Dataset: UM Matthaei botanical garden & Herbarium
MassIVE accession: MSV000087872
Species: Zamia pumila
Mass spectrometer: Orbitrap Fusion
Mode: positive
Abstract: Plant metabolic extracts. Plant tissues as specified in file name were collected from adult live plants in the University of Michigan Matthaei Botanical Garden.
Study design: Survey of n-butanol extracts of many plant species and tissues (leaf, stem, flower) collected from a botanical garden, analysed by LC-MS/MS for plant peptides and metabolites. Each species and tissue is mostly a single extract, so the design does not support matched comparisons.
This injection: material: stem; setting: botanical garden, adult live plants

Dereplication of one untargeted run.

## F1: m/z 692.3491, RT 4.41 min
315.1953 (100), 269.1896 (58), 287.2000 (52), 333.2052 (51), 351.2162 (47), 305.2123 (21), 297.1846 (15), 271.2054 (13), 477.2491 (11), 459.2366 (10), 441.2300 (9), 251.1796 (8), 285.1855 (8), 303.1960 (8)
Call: Ion C32H54NO15+, likely [M+NH4]+ of C32H50O15; structure open. (p = 0.94).
Peak assignments: 251.1796 = C19H23+; 269.1896 = C19H25O+; 271.2054 = C19H27O+; 285.1855 = C19H25O2+; 287.2000 = C19H27O2+; 297.1846 = C20H25O2+; 303.1960 = C19H27O3+; 305.2123 = C19H29O3+; 315.1953 = C20H27O3+; 333.2052 = C20H29O4+; 351.2162 = C20H31O5+

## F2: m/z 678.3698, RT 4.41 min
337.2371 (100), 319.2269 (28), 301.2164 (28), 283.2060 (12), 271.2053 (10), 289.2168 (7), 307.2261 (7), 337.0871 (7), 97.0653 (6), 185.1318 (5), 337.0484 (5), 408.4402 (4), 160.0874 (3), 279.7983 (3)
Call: Ion C32H56NO14+, likely [M+NH4]+ of C32H52O14; structure open. (p = 0.99).
Peak assignments: 97.0653 = C6H9O+; 185.1318 = C14H17+; 271.2053 = C19H27O+; 283.2060 = C20H27O+; 289.2168 = C19H29O2+; 301.2164 = C20H29O2+; 307.2261 = C19H31O3+; 319.2269 = C20H31O3+; 337.0871 = C23H13O3+; 337.2371 = C20H33O4+

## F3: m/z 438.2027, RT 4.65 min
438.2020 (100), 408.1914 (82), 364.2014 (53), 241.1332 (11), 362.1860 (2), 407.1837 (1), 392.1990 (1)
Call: Ion formula probably C24H28N3O5+. (p = 0.67).
Peak assignments: 241.1332 = C15H17N2O+; 364.2014 = C22H26N3O2+ loss of C2H2O3; 408.1914 = C23H26N3O4+ loss of CH2O; 438.2020 = C24H28N3O5+ (precursor)

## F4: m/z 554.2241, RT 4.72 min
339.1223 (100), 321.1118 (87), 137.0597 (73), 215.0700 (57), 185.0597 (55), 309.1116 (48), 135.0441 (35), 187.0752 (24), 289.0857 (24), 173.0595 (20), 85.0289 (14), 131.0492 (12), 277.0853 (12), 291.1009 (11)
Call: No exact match. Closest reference: Olivil 4'-O-glucoside, COc1cc(C2OCC(O)(Cc3ccc(OC4OC(CO)C(O)C(O)C4O)c(OC)c3)C2CO)ccc1O ([M+NH4]+ 556.2389), shifted by -2.0157 (-H2). Likely C26H32O12, observed as [M+NH4]+. The formula is firmer than the structure.
Peak assignments: 85.0289 = C4H5O2+; 131.0492 = C9H7O+; 135.0441 = C8H7O2+; 137.0597 = C8H9O2+; 173.0595 = C11H9O2+; 185.0597 = C12H9O2+; 187.0752 = C12H11O2+; 215.0700 = C13H11O3+; 277.0853 = C18H13O3+; 289.0857 = C19H13O3+; 291.1009 = C19H15O3+

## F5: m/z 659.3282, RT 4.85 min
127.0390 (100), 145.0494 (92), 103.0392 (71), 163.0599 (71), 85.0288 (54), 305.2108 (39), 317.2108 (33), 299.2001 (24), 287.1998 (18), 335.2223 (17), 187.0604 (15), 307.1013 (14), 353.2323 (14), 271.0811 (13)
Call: Ion formula C32H51O14+; adduct and structure open. (p = 0.99).
Peak assignments: 85.0288 = C4H5O2+; 103.0392 = C4H7O3+; 127.0390 = C6H7O3+; 145.0494 = C6H9O4+; 163.0599 = C6H11O5+; 187.0604 = C8H11O5+; 271.0811 = C12H15O7+; 287.1998 = C19H27O2+; 299.2001 = C20H27O2+; 305.2108 = C19H29O3+; 307.1013 = C12H19O9+; 317.2108 = C20H29O3+; 335.2223 = C20H31O4+; 353.2323 = C20H33O5+
